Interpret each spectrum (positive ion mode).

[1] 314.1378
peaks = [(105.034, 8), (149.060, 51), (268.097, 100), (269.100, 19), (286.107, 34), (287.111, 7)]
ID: Ion formula C18H20NO4+; adduct and structure open. Elutes at 5.0 min.
Annotated peaks: 105.034 = C7H5O+; 149.060 = C9H9O2+; 268.097 = C16H14NO3+ (loss of C2H6O); 286.107 = C16H16NO4+ (loss of C2H4)

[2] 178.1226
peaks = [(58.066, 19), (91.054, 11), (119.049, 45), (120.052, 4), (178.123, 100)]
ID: Ion formula C11H16NO+; adduct and structure open. Likely class: Benzene and substituted derivatives. Elutes at 5.1 min.
Structure candidates for C11H16NO [M]+, most likely first: (3-formylphenyl)methyl-trimethylazanium, C[N+](C)(C)Cc1cccc(C=O)c1: 0.34; (2-formylphenyl)methyl-trimethylazanium, C[N+](C)(C)Cc1ccccc1C=O: 0.27; trimethyl(phenacyl)azanium, C[N+](C)(C)CC(=O)c1ccccc1: 0.16; (4-formylphenyl)methyl-trimethylazanium, C[N+](C)(C)Cc1ccc(C=O)cc1: 0.04; other: 0.19
Annotated peaks: 58.066 = C3H8N+; 91.054 = C7H7+ (loss of C4H9NO); 119.049 = C8H7O+ (loss of C3H9N); 178.123 = precursor

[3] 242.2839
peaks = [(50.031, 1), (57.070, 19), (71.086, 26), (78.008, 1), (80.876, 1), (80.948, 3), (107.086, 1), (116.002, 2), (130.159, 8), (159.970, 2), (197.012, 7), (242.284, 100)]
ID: Ion formula C16H36N+; adduct and structure open. Elutes at 4.6 min.
Annotated peaks: 57.070 = C4H9+; 71.086 = C5H11+; 130.159 = C8H20N+; 242.284 = precursor

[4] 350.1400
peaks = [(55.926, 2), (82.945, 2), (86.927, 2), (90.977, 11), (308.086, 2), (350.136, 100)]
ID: No confident match or formula. Elutes at 5.0 min.

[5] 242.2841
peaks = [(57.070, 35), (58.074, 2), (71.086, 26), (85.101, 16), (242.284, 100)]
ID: Ion formula C16H36N+; adduct and structure open. Likely class: Organonitrogen compounds. Elutes at 5.2 min.
Annotated peaks: 57.070 = C4H9+; 71.086 = C5H11+; 85.101 = C6H13+; 242.284 = precursor

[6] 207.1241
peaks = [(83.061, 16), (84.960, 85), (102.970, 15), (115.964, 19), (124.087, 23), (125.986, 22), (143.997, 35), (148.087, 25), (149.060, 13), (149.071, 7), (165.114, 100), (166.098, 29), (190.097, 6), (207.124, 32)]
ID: Ion formula C10H15N4O+; adduct and structure open. Elutes at 5.1 min.
Annotated peaks: 83.061 = C4H7N2+; 124.087 = C6H10N3+ (loss of C4H5NO); 148.087 = C8H10N3+ (loss of C2H5NO); 149.071 = C8H9N2O+ (loss of C2H6N2); 165.114 = C8H13N4+ (loss of C2H2O); 166.098 = C8H12N3O+ (loss of C2H3N); 190.097 = C10H12N3O+ (loss of NH3); 207.124 = precursor

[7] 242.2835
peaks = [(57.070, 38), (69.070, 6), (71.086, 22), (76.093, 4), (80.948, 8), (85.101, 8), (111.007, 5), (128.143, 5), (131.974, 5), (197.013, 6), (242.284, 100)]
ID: Ion formula C16H36N+; adduct and structure open. Likely class: Organonitrogen compounds. Elutes at 4.9 min.
Annotated peaks: 57.070 = C4H9+; 69.070 = C5H9+; 71.086 = C5H11+; 85.101 = C6H13+; 128.143 = C8H18N+; 242.284 = precursor

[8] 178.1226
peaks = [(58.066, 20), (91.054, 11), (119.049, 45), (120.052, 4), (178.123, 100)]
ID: Ion formula C11H16NO+; adduct and structure open. Likely class: Benzene and substituted derivatives. Elutes at 4.8 min.
Structure candidates for C11H16NO [M]+, most likely first: (3-formylphenyl)methyl-trimethylazanium, C[N+](C)(C)Cc1cccc(C=O)c1: 0.34; (2-formylphenyl)methyl-trimethylazanium, C[N+](C)(C)Cc1ccccc1C=O: 0.27; trimethyl(phenacyl)azanium, C[N+](C)(C)CC(=O)c1ccccc1: 0.16; (4-formylphenyl)methyl-trimethylazanium, C[N+](C)(C)Cc1ccc(C=O)cc1: 0.04; other: 0.19
Annotated peaks: 58.066 = C3H8N+; 91.054 = C7H7+ (loss of C4H9NO); 119.049 = C8H7O+ (loss of C3H9N); 178.123 = precursor

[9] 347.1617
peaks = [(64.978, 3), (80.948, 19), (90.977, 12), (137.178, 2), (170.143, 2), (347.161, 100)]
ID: Not annotated. Elutes at 5.1 min.

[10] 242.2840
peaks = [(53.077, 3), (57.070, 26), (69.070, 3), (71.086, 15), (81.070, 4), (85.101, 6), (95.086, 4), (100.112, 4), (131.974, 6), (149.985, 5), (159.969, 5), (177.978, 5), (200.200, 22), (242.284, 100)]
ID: Ion formula C16H36N+; adduct and structure open. Likely class: Organonitrogen compounds. Elutes at 5.1 min.
Annotated peaks: 57.070 = C4H9+; 69.070 = C5H9+; 71.086 = C5H11+; 85.101 = C6H13+; 100.112 = C6H14N+; 242.284 = precursor

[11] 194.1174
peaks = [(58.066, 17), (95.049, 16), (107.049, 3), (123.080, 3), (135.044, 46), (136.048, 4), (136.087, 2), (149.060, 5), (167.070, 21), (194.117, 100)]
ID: Ion formula C11H16NO2+; adduct and structure open. Elutes at 5.0 min.
Annotated peaks: 58.066 = C3H8N+; 95.049 = C6H7O+ (loss of C5H9NO); 107.049 = C7H7O+ (loss of C4H9NO); 123.080 = C8H11O+ (loss of C3H5NO); 135.044 = C8H7O2+ (loss of C3H9N); 149.060 = C9H9O2+ (loss of C2H7N); 194.117 = precursor

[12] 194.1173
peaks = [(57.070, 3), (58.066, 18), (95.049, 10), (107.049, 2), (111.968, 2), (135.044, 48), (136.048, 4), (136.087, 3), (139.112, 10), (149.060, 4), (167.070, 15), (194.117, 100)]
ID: Ion formula C11H16NO2+; adduct and structure open. Elutes at 5.1 min.
Annotated peaks: 57.070 = C4H9+; 58.066 = C3H8N+; 95.049 = C6H7O+ (loss of C5H9NO); 107.049 = C7H7O+ (loss of C4H9NO); 135.044 = C8H7O2+ (loss of C3H9N); 139.112 = C9H15O+ (loss of C2HNO); 149.060 = C9H9O2+ (loss of C2H7N); 194.117 = precursor

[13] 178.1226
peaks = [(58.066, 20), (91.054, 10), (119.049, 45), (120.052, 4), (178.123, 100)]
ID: Ion formula C11H16NO+; adduct and structure open. Likely class: Benzene and substituted derivatives. Elutes at 5.0 min.
Structure candidates for C11H16NO [M]+, most likely first: (3-formylphenyl)methyl-trimethylazanium, C[N+](C)(C)Cc1cccc(C=O)c1: 0.34; (2-formylphenyl)methyl-trimethylazanium, C[N+](C)(C)Cc1ccccc1C=O: 0.27; trimethyl(phenacyl)azanium, C[N+](C)(C)CC(=O)c1ccccc1: 0.16; (4-formylphenyl)methyl-trimethylazanium, C[N+](C)(C)Cc1ccc(C=O)cc1: 0.04; other: 0.19
Annotated peaks: 58.066 = C3H8N+; 91.054 = C7H7+ (loss of C4H9NO); 119.049 = C8H7O+ (loss of C3H9N); 178.123 = precursor

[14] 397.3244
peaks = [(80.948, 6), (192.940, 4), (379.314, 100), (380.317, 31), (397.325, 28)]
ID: Unknown. Elutes at 4.9 min.

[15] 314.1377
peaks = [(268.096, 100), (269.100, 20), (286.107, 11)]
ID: [M+H]+ of C18H19NO4: Coumarin 314, CCOC(=O)c1cc2cc3c4c(c2oc1=O)CCCN4CCC3. Likely class: Coumarins and derivatives. Elutes at 4.6 min.
Structure candidates for C18H19NO4 [M+H]+, most likely first: Coumarin 314, CCOC(=O)c1cc2cc3c4c(c2oc1=O)CCCN4CCC3: 0.93; other: 0.07
Annotated peaks: 268.096 = C16H14NO3+ (loss of C2H6O); 286.107 = C16H16NO4+ (loss of C2H4)

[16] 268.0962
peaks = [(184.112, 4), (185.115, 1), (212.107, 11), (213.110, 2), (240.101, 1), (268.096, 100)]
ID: Ion formula C16H14NO3+; adduct and structure open. Elutes at 4.6 min.
Structure candidates for C16H15NO4 [M+H-H2O]+, most likely first: Coumarin 343, O=C(O)c1cc2cc3c4c(c2oc1=O)CCCN4CCC3: 0.30; other: 0.70
Annotated peaks: 184.112 = C13H14N+ (loss of C3O3); 212.107 = C14H14NO+ (loss of C2O2); 240.101 = C15H14NO2+ (loss of CO); 268.096 = precursor

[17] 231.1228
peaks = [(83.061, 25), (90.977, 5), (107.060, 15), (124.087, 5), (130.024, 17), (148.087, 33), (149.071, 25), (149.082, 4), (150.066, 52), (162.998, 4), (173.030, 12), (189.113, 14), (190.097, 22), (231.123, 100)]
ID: Ion formula C12H15N4O+; adduct and structure open. Elutes at 5.3 min.
Annotated peaks: 83.061 = C4H7N2+; 107.060 = C6H7N2+; 124.087 = C6H10N3+; 148.087 = C8H10N3+ (loss of C4H5NO); 149.071 = C8H9N2O+ (loss of C4H6N2); 149.082 = C7H9N4+ (loss of C5H6O); 150.066 = C7H8N3O+ (loss of C5H7N); 189.113 = C10H13N4+ (loss of C2H2O); 190.097 = C10H12N3O+ (loss of C2H3N); 231.123 = precursor

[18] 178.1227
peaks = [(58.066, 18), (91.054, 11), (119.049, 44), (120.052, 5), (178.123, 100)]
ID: Ion formula C11H16NO+; adduct and structure open. Likely class: Benzene and substituted derivatives. Elutes at 4.6 min.
Structure candidates for C11H16NO [M]+, most likely first: (3-formylphenyl)methyl-trimethylazanium, C[N+](C)(C)Cc1cccc(C=O)c1: 0.34; (2-formylphenyl)methyl-trimethylazanium, C[N+](C)(C)Cc1ccccc1C=O: 0.27; trimethyl(phenacyl)azanium, C[N+](C)(C)CC(=O)c1ccccc1: 0.16; (4-formylphenyl)methyl-trimethylazanium, C[N+](C)(C)Cc1ccc(C=O)cc1: 0.04; other: 0.19
Annotated peaks: 58.066 = C3H8N+; 91.054 = C7H7+ (loss of C4H9NO); 119.049 = C8H7O+ (loss of C3H9N); 178.123 = precursor

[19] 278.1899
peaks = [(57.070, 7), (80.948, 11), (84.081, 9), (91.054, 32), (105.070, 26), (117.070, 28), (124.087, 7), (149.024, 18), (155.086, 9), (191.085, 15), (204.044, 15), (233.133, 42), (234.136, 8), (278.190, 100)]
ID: Ion formula C20H24N+; adduct and structure open. Likely class: Dibenzocycloheptenes. Elutes at 5.2 min.
Annotated peaks: 57.070 = C4H9+; 84.081 = C5H10N+; 91.054 = C7H7+; 105.070 = C8H9+; 117.070 = C9H9+; 155.086 = C12H11+; 191.085 = C15H11+ (loss of C5H13N); 233.133 = C18H17+ (loss of C2H7N); 278.190 = precursor

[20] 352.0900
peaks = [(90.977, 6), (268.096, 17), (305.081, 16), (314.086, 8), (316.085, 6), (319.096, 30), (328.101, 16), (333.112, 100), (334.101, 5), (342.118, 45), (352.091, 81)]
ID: Unknown. Elutes at 4.7 min.

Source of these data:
Mass spectrometer: Q Exactive
Preparation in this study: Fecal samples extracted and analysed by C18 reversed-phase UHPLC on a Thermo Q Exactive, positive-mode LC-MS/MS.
Run type: standard
Material: standard mix
Data set: ONR MouseStudy
